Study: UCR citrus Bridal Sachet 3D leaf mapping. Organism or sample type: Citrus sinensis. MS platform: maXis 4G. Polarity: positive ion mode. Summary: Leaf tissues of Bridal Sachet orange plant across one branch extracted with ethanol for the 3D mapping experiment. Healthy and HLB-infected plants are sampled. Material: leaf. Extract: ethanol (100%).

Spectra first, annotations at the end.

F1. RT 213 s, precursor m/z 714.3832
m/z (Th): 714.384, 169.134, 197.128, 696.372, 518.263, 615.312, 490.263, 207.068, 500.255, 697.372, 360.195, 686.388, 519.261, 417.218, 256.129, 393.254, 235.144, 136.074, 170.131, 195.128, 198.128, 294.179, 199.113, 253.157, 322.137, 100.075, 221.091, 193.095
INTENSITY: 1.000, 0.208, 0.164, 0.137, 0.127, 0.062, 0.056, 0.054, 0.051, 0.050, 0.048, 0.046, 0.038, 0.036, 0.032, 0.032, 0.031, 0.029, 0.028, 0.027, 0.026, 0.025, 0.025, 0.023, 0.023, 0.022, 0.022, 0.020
label: C35H52N7O9+ (precursor), C9H17N2O+, C10H17N2O2+, C35H50N7O8+ (H2O lost), -, C30H43N6O8+ (C5H9NO lost), -, -, -, -, -, C34H52N7O8+ (CO lost), -, -, -, -, C13H19N2O2+, C8H10NO+, -, -, -, -, -, C18H21O+, -, C5H10NO+, C11H13N2O3+, -
F2. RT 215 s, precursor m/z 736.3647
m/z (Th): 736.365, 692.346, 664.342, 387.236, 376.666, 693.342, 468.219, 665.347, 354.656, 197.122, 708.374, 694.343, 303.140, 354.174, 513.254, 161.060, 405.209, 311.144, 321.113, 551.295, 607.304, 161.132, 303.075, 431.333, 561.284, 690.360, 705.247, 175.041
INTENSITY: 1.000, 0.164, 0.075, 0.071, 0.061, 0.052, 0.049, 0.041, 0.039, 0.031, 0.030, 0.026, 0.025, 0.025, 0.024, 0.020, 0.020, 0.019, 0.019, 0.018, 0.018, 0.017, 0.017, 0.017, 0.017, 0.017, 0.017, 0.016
label: C35H51N7NaO9+ (precursor), -, -, -, -, -, -, C34H50N4NaO8+ (CHN3O lost), -, -, -, -, -, -, -, C10H9O2+, -, -, -, -, -, C12H17+, -, -, -, C34H49N7NaO7+ (CH2O2 lost), -, -
F3. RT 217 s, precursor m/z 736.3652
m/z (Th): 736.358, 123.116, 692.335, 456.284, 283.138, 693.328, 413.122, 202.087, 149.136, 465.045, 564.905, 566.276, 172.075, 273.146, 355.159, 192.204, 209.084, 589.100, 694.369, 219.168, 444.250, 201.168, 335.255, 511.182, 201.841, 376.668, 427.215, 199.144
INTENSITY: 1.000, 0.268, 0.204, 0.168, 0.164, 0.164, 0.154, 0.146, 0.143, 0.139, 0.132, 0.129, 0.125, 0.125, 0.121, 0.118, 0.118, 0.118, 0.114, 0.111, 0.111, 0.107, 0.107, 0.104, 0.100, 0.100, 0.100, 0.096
label: C35H51N7NaO9+ (precursor), C9H15+, -, -, -, -, -, -, -, -, -, -, C11H10NO+, -, -, -, -, -, -, -, -, -, -, -, -, -, -, -
F4. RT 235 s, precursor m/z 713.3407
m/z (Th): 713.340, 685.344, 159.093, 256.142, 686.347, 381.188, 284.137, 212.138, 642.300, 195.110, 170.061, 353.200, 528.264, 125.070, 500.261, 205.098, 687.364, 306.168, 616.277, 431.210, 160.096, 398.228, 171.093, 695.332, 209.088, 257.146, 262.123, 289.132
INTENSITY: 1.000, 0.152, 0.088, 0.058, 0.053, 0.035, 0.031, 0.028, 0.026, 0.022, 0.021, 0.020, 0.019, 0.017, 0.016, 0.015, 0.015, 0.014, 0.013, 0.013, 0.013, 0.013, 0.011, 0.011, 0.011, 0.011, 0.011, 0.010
label: C37H45N8O7+ (precursor), C36H45N8O6+ (CO lost), C10H11N2+, -, -, -, C16H18N3O2+, C10H18N3O2+, C34H40N7O6+ (C3H5NO lost), -, C11H8NO+, -, -, C6H9N2O+, -, C11H13N2O2+, -, -, C33H38N5O7+ (C4H7N3 lost), -, -, -, C11H11N2+, C37H43N8O6+ (H2O lost), -, -, -, C19H17N2O+
F5. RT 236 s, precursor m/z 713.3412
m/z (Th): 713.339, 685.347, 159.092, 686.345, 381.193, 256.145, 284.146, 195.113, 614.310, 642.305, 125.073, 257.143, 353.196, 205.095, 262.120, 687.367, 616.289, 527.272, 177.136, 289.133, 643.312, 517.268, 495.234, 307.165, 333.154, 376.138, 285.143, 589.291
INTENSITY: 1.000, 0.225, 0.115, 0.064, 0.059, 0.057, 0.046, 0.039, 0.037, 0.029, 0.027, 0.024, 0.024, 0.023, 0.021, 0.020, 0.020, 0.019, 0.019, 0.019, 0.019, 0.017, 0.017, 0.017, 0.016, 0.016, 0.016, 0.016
label: C37H45N8O7+ (precursor), C36H45N8O6+ (CO lost), C10H11N2+, -, -, -, -, C10H15N2O2+, C33H40N7O5+ (C4H5NO2 lost), C34H40N7O6+ (C3H5NO lost), -, -, -, -, -, -, C32H38N7O6+ (C5H7NO lost), -, C11H17N2+, -, -, -, -, -, -, -, -, -
F6. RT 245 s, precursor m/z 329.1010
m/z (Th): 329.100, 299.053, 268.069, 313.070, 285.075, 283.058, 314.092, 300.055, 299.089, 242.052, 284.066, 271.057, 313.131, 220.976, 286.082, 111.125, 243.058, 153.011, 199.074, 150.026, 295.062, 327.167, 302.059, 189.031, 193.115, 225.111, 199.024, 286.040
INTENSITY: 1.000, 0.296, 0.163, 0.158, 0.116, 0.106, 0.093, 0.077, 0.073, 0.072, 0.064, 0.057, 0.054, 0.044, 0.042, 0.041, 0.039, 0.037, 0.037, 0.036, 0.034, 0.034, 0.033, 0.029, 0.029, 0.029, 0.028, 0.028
label: C18H17O6+ (precursor), C16H11O6+ (C2H6 lost), -, C17H13O6+ (CH4 lost), C16H13O5+ (C2H4O lost), C16H11O5+ (C2H6O lost), -, -, C17H15O5+ (CH2O lost), -, -, C15H11O5+ (C3H6O lost), -, -, -, -, -, -, C13H11O2+, -, -, -, -, -, -, -, C8H7O6+, -
F7. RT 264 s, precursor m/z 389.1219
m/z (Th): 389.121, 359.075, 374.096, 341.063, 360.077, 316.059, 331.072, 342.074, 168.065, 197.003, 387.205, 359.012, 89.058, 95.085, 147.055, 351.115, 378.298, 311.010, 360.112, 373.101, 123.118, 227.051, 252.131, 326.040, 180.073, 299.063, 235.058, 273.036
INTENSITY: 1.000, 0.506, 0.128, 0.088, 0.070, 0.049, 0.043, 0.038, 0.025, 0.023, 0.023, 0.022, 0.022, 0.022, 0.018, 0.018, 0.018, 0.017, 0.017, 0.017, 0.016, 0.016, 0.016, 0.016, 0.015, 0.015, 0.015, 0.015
label: C20H21O8+ (precursor), C18H15O8+ (C2H6 lost), -, C18H13O7+ (C2H8O lost), -, -, -, -, -, -, -, -, C4H9O2+, C7H11+, -, -, -, -, -, -, -, -, -, -, -, -, -, -
F8. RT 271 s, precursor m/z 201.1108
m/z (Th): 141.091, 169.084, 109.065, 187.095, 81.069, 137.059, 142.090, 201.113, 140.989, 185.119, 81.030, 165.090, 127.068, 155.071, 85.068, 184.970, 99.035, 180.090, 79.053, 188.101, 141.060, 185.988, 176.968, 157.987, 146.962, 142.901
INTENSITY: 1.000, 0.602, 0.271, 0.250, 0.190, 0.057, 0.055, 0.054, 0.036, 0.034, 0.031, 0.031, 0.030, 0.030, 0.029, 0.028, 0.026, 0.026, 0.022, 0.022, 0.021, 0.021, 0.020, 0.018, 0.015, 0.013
label: C8H13O2+ (C2H4O2 lost), C9H13O3+ (CH4O lost), C7H9O+ (C3H8O3 lost), C9H15O4+ (CH2 lost), C6H9+, C8H9O2+ (C2H8O2 lost), -, C10H17O4+ (precursor), -, -, -, -, -, -, -, -, -, -, -, -, -, -, -, -, -, -
F9. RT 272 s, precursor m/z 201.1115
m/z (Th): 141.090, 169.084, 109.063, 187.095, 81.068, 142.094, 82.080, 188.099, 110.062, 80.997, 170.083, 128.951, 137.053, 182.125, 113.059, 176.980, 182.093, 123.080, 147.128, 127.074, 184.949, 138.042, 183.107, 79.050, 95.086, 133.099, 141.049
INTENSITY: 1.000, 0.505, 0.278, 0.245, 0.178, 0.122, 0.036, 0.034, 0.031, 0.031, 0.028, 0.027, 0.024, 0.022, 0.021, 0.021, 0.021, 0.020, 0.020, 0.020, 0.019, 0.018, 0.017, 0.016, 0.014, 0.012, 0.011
label: C8H13O2+ (C2H4O2 lost), C9H13O3+ (CH4O lost), -, C9H15O4+ (CH2 lost), C6H9+, -, -, -, -, -, -, -, -, -, -, -, -, -, -, -, -, -, -, -, -, -, -
F10. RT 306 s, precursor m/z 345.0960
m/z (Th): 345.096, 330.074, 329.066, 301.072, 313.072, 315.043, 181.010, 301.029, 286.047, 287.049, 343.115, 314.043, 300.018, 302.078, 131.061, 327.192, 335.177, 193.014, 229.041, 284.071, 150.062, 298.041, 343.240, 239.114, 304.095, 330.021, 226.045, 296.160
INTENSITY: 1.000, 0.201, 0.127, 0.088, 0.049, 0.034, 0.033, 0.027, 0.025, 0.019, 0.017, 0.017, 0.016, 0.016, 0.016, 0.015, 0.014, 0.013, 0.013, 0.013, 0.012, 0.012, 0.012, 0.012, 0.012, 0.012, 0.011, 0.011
label: C18H17O7+ (precursor), -, C17H13O7+ (CH4 lost), C16H13O6+ (C2H4O lost), C17H13O6+ (CH4O lost), -, -, -, -, -, -, -, -, -, -, -, -, C9H5O5+, -, -, -, -, -, -, -, -, -, -
F11. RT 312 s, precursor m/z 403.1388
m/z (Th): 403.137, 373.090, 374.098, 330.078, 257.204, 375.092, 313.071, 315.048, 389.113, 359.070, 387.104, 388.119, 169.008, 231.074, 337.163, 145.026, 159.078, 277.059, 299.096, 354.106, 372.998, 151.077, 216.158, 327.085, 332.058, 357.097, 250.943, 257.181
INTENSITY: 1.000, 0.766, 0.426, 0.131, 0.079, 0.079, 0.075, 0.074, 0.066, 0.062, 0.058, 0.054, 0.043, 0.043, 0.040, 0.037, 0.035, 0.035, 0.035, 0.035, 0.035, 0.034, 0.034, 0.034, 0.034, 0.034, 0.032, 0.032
label: C21H23O8+ (precursor), C19H17O8+ (C2H6 lost), -, -, -, -, C17H13O6+ (C4H10O2 lost), C16H11O7+ (C5H12O lost), -, -, C20H19O8+ (CH4 lost), -, -, -, -, C9H5O2+, C11H11O+, -, -, -, -, -, -, C18H15O6+ (C3H8O2 lost), -, C19H17O7+ (C2H6O lost), -, -
F12. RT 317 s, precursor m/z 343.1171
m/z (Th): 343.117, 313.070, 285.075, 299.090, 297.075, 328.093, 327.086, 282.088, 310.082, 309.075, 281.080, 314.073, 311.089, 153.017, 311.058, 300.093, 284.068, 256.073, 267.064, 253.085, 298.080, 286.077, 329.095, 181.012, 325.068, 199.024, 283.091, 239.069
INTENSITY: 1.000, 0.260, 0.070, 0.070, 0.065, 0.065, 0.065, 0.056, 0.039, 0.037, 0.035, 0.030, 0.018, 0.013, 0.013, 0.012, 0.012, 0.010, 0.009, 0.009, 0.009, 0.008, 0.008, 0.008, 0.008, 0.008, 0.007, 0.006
label: C19H19O6+ (precursor), C17H13O6+ (C2H6 lost), C16H13O5+ (C3H6O lost), C17H15O5+ (C2H4O lost), C17H13O5+ (C2H6O lost), -, C18H15O6+ (CH4 lost), -, -, C18H13O5+ (CH6O lost), C17H13O4+ (C2H6O2 lost), -, C18H15O5+ (CH4O lost), C7H5O4+, -, -, -, -, C16H11O4+ (C3H8O2 lost), C16H13O3+ (C3H6O3 lost), -, -, -, C8H5O5+, -, C8H7O6+, -, C15H11O3+
F13. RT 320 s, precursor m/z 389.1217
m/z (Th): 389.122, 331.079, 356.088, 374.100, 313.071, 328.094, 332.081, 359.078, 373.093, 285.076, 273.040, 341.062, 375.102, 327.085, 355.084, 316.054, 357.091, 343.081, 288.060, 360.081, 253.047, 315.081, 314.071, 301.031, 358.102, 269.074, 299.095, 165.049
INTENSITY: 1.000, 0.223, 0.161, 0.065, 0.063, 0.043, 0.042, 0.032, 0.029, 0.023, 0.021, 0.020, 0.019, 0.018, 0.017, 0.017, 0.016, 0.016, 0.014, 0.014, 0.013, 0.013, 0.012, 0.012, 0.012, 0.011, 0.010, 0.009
label: C20H21O8+ (precursor), C17H15O7+ (C3H6O lost), -, -, C17H13O6+ (C3H8O2 lost), -, -, C18H15O8+ (C2H6 lost), C19H17O8+ (CH4 lost), C16H13O5+, C14H9O6+, C18H13O7+ (C2H8O lost), -, C18H15O6+ (C2H6O2 lost), -, -, -, C18H15O7+ (C2H6O lost), -, -, -, -, -, C15H9O7+ (C5H12O lost), -, -, -, -
F14. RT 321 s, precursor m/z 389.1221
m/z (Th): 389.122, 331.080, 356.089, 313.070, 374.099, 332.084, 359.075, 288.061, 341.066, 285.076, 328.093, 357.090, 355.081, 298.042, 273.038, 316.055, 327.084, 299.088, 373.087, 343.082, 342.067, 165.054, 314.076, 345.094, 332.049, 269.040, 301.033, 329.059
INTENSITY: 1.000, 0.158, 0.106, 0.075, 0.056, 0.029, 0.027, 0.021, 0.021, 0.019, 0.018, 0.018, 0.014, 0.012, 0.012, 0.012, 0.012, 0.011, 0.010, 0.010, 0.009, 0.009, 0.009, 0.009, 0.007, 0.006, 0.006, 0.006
label: C20H21O8+ (precursor), C17H15O7+ (C3H6O lost), -, C17H13O6+ (C3H8O2 lost), -, -, C18H15O8+ (C2H6 lost), -, C18H13O7+ (C2H8O lost), C16H13O5+, -, -, C19H15O7+ (CH6O lost), -, C14H9O6+, -, C18H15O6+ (C2H6O2 lost), C17H15O5+ (C3H6O3 lost), C19H17O8+ (CH4 lost), C18H15O7+ (C2H6O lost), -, C9H9O3+, -, C18H17O7+ (C2H4O lost), -, -, C15H9O7+ (C5H12O lost), -
F15. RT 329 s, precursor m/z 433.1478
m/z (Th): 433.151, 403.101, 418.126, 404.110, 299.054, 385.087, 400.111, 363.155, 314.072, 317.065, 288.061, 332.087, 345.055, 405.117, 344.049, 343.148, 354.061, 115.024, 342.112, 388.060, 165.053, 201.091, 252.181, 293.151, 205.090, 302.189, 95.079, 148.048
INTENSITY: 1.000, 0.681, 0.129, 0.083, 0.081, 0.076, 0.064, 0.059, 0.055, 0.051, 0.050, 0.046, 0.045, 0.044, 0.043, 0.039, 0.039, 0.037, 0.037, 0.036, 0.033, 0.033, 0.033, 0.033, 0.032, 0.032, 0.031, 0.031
label: C22H25O9+ (precursor), C20H19O9+ (C2H6 lost), -, -, C16H11O6+, C20H17O8+ (C2H8O lost), -, -, -, C16H13O7+, -, -, -, C20H21O9+ (C2H4 lost), -, -, -, -, -, -, C9H9O3+, C13H13O2+, -, C20H21O2+, -, -, -, -
F16. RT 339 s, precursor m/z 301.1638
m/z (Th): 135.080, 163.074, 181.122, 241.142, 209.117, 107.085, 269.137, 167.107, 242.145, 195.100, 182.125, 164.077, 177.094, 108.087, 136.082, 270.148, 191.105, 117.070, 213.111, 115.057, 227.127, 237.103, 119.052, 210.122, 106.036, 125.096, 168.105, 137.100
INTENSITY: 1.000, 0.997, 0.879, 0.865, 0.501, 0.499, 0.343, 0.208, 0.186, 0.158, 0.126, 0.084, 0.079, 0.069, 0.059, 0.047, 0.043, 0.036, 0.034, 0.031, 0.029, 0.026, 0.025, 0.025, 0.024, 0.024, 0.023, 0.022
label: C9H11O+, C10H11O2+, C11H17O2+, C13H21O4+ (C2H4O2 lost), C12H17O3+ (C3H8O3 lost), C8H11+, C14H21O5+ (CH4O lost), C10H15O2+, -, C11H15O3+, -, -, -, -, -, -, C12H15O2+, -, -, -, -, -, -, -, -, -, -, -
F17. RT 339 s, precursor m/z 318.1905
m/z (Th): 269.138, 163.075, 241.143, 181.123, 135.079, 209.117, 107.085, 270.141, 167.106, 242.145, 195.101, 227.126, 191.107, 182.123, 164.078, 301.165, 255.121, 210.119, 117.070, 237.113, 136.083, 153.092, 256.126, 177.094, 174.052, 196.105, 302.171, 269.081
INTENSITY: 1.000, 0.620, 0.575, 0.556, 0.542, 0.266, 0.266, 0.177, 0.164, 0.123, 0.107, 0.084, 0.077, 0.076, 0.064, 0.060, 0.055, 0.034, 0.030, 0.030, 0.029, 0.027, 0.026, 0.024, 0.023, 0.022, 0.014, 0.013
label: C14H21O5+ (CH7NO lost), C10H11O2+, C13H21O4+ (C2H7NO2 lost), C11H17O2+, C9H11O+, C12H17O3+, C8H11+, -, C10H15O2+, -, -, C12H19O4+ (C3H9NO2 lost), C12H15O2+, -, -, C15H25O6+ (NH3 lost), C13H19O5+ (C2H9NO lost), -, -, -, -, -, -, -, -, -, -, -
F18. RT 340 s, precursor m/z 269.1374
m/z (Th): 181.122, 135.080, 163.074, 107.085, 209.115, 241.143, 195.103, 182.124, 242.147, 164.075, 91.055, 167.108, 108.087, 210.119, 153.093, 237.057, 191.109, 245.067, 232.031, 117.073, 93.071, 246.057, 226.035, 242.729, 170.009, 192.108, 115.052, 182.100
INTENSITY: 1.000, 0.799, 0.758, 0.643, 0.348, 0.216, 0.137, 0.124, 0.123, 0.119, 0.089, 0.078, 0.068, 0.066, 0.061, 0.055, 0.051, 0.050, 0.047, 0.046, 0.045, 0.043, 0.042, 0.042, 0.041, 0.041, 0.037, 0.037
label: C11H17O2+ (C3H4O3 lost), C9H11O+, C10H11O2+, C8H11+, C12H17O3+ (C2H4O2 lost), C13H21O4+ (CO lost), -, -, -, -, C7H7+, C10H15O2+, -, -, -, -, -, -, -, -, -, -, -, -, -, -, -, -
F19. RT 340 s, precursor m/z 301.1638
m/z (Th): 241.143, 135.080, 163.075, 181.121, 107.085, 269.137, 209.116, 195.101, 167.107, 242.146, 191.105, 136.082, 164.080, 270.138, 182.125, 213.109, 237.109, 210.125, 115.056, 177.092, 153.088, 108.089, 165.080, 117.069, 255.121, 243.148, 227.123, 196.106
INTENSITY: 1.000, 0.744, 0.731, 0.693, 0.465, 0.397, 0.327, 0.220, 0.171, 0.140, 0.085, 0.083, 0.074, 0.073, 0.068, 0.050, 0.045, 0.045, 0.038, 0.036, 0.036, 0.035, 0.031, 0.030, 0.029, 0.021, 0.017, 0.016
label: C13H21O4+ (C2H4O2 lost), C9H11O+, C10H11O2+, C11H17O2+, C8H11+, C14H21O5+ (CH4O lost), C12H17O3+ (C3H8O3 lost), C11H15O3+, C10H15O2+, -, C12H15O2+, -, -, -, -, C11H17O4+ (C4H8O2 lost), C13H17O4+ (C2H8O2 lost), -, -, -, -, -, -, -, -, -, -, -
F20. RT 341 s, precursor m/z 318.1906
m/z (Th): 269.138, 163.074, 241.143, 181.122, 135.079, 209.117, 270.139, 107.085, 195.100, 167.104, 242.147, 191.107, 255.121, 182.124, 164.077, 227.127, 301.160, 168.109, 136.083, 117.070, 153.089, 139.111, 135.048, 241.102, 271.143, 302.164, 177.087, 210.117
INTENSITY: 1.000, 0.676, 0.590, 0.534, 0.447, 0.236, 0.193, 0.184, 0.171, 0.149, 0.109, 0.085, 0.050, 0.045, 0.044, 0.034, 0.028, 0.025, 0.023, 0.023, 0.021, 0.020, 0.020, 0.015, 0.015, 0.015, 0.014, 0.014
label: C14H21O5+ (CH7NO lost), C10H11O2+, C13H21O4+ (C2H7NO2 lost), C11H17O2+, C9H11O+, C12H17O3+, -, C8H11+, -, C10H15O2+, -, C12H15O2+, C13H19O5+ (C2H9NO lost), -, -, -, -, -, -, -, -, -, -, -, -, -, -, -
F21. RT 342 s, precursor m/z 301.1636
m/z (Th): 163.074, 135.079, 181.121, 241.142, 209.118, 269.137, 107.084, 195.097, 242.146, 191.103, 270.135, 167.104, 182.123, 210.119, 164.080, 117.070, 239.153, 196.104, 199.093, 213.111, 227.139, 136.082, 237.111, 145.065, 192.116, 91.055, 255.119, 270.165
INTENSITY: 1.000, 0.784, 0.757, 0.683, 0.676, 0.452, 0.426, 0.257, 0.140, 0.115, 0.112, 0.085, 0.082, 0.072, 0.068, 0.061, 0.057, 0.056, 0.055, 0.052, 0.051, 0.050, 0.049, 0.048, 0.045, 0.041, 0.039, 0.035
label: C10H11O2+, C9H11O+, C11H17O2+, C13H21O4+ (C2H4O2 lost), C12H17O3+ (C3H8O3 lost), C14H21O5+ (CH4O lost), C8H11+, -, -, -, -, -, -, -, -, C9H9+, -, -, -, C11H17O4+ (C4H8O2 lost), -, -, C13H17O4+ (C2H8O2 lost), C10H9O+, -, C7H7+, -, -
F22. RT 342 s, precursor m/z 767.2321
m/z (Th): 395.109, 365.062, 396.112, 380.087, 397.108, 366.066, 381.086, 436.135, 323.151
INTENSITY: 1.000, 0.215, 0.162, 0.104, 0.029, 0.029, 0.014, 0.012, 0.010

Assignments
F1 (714.3832): Ion C35H52N7O9+, likely [M+H]+ of C35H51N7O9; structure open. Class: Carboxylic acids and derivatives.
Chance of each structure for C35H51N7O9 [M+H]+: 0.21 CC(C)C1NC(=O)C2CCCN2C(=O)C(C(C)C)NC(=O)C2CCCN2C(=O)C(C(C)O)NC(=O)CNC(=O)C(Cc2ccc(O)cc2)NC1=O (in silico); 0.79 something else
F2 (736.3647): Ion C35H51N7NaO9+, likely [M+Na]+ of C35H51N7O9; structure open. Class: Carboxylic acids and derivatives. Another ion of the same compound would help confirm this.
F3 (736.3652): Ion C35H51N7NaO9+, likely [M+Na]+ of C35H51N7O9; structure open. Class: Carboxylic acids and derivatives. Another ion of the same compound would help confirm this.
F4 (713.3407): Ion C37H45N8O7+, likely [M+H]+ of C37H44N8O7; structure open. Class: Carboxylic acids and derivatives.
Chance of each structure for C37H44N8O7 [M+H]+: 0.21 CC1NC(=O)CNC(=O)CNC(=O)C(Cc2ccccc2)NC(=O)C(Cc2c[nH]c3ccccc23)NC(=O)C2CCCN2C(=O)C2CCCN2C1=O (in silico); 0.79 something else
F5 (713.3412): Ion C37H45N8O7+, likely [M+H]+ of C37H44N8O7; structure open. Class: Carboxylic acids and derivatives.
Chance of each structure for C37H44N8O7 [M+H]+: 0.21 CC1NC(=O)CNC(=O)CNC(=O)C(Cc2ccccc2)NC(=O)C(Cc2c[nH]c3ccccc23)NC(=O)C2CCCN2C(=O)C2CCCN2C1=O (in silico); 0.79 something else
F6 (329.1010): Ion C18H17O6+, likely [M+H]+ of C18H16O6; structure open. Class: Flavonoids.
Chance of each structure for C18H16O6 [M+H]+: 0.09 4'-Hydroxy-5,6,7-trimethoxyflavone, COc1cc2oc(-c3ccc(O)cc3)cc(=O)c2c(OC)c1OC; 0.06 2-(2-hydroxyphenyl)-5,6,8-trimethoxychromen-4-one, COc1cc(OC)c2oc(-c3ccccc3O)cc(=O)c2c1OC; 0.05 COc1cc(OC)c2c(=O)cc(-c3ccc(O)c(OC)c3)oc2c1; 0.05 7-hydroxy-2-(2,3,4-trimethoxyphenyl)chromen-4-one, COc1ccc(-c2cc(=O)c3ccc(O)cc3o2)c(OC)c1OC; 0.05 2-(3-hydroxyphenyl)-5,6,7-trimethoxychromen-4-one, COc1cc2oc(-c3cccc(O)c3)cc(=O)c2c(OC)c1OC; 0.70 something else
F7 (389.1219): Ion C20H21O8+, likely [M+H]+ of C20H20O8; structure open. Class: Flavonoids.
F8 (201.1108): Ion C10H17O4+, likely [M+H]+ of C10H16O4; structure open.
Chance of each structure for C10H16O4 [M+H]+: 0.21 dimethyl cyclohexanedicarboxylate, COC(=O)C1CCC(C(=O)OC)CC1; 0.08 dimethyl cyclohexane-1,1-dicarboxylate, COC(=O)C1(C(=O)OC)CCCCC1; 0.04 dimethyl (1R,2R)-cyclohexane-1,2-dicarboxylate, COC(=O)C1CCCCC1C(=O)OC; 0.04 dimethyl 3-methylcyclopentane-1,1-dicarboxylate, COC(=O)C1(C(=O)OC)CCC(C)C1; 0.63 something else
F9 (201.1115): Ion C10H17O4+, likely [M+H]+ of C10H16O4; structure open.
Chance of each structure for C10H16O4 [M+H]+: 0.21 dimethyl cyclohexanedicarboxylate, COC(=O)C1CCC(C(=O)OC)CC1; 0.08 dimethyl cyclohexane-1,1-dicarboxylate, COC(=O)C1(C(=O)OC)CCCCC1; 0.04 dimethyl (1R,2R)-cyclohexane-1,2-dicarboxylate, COC(=O)C1CCCCC1C(=O)OC; 0.04 dimethyl 3-methylcyclopentane-1,1-dicarboxylate, COC(=O)C1(C(=O)OC)CCC(C)C1; 0.63 something else
F10 (345.0960): Ion C18H17O7+, likely [M+H]+ of C18H16O7; structure open. Class: Flavonoids.
Chance of each structure for C18H16O7 [M+H]+: 0.07 5,7-dihydroxy-2-(2,4,6-trimethoxyphenyl)chromen-4-one, COc1cc(OC)c(-c2cc(=O)c3c(O)cc(O)cc3o2)c(OC)c1; 0.06 Cirsilineol, COc1cc(-c2cc(=O)c3c(O)c(OC)c(OC)cc3o2)ccc1O; 0.04 COc1cc(O)c2c(=O)cc(-c3cc(OC)c(O)c(OC)c3)oc2c1; 0.83 something else
F11 (403.1388): Ion C21H23O8+, likely [M+H]+ of C21H22O8; structure open. Class: Flavonoids.
Chance of each structure for C21H22O8 [M+H]+: 0.10 Nobiletin, COc1ccc(-c2cc(=O)c3c(OC)c(OC)c(OC)c(OC)c3o2)cc1OC; 0.09 Hexamethylquercetagetin, COc1ccc(-c2oc3cc(OC)c(OC)c(OC)c3c(=O)c2OC)cc1OC; 0.05 COc1ccc(OC)c(-c2cc(=O)c3c(OC)c(OC)c(OC)c(OC)c3o2)c1; 0.76 something else
F12 (343.1171): [M+H]+, C19H18O6, COc1ccc(-c2cc(=O)c3c(OC)c(OC)c(OC)cc3o2)cc1, Scutellarein tetramethyl ether [level 2]. Class: Phenylpropanoids and polyketides / Flavonoids.
F13 (389.1217): C20H20O8, [M+H]+: Artemetin or an isomer (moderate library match). c1(-c2ccc(OC)c(OC)c2)oc2cc(OC)c(OC)c(O)c2c(=O)c1OC
F14 (389.1221): [M+H]+ of C20H20O8. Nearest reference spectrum Artemetin, COc1ccc(-c2oc3cc(OC)c(OC)c(O)c3c(=O)c2OC)cc1OC; the fit is partial, so an isomer is as likely. Compound class: Phenylpropanoids and polyketides / Flavonoids.
F15 (433.1478): Ion C22H25O9+, likely [M+H]+ of C22H24O9; structure open. Class: Flavonoids.
F16 (301.1638): Ion C15H25O6+, likely [M+H]+ of C15H24O6; structure open.
F17 (318.1905): Ion C15H28NO6+, likely [M+NH4]+ of C15H24O6; structure open.
F18 (269.1374): Ion formula C14H21O5+; adduct and structure open.
F19 (301.1638): Ion C15H25O6+, likely [M+H]+ of C15H24O6; structure open.
F20 (318.1906): Ion C15H28NO6+, likely [M+NH4]+ of C15H24O6; structure open.
F21 (301.1636): Ion C15H25O6+, likely [M+H]+ of C15H24O6; structure open.
F22 (767.2321): Ion formula C40H40NaO14+; adduct and structure open. Class: Flavonoids.
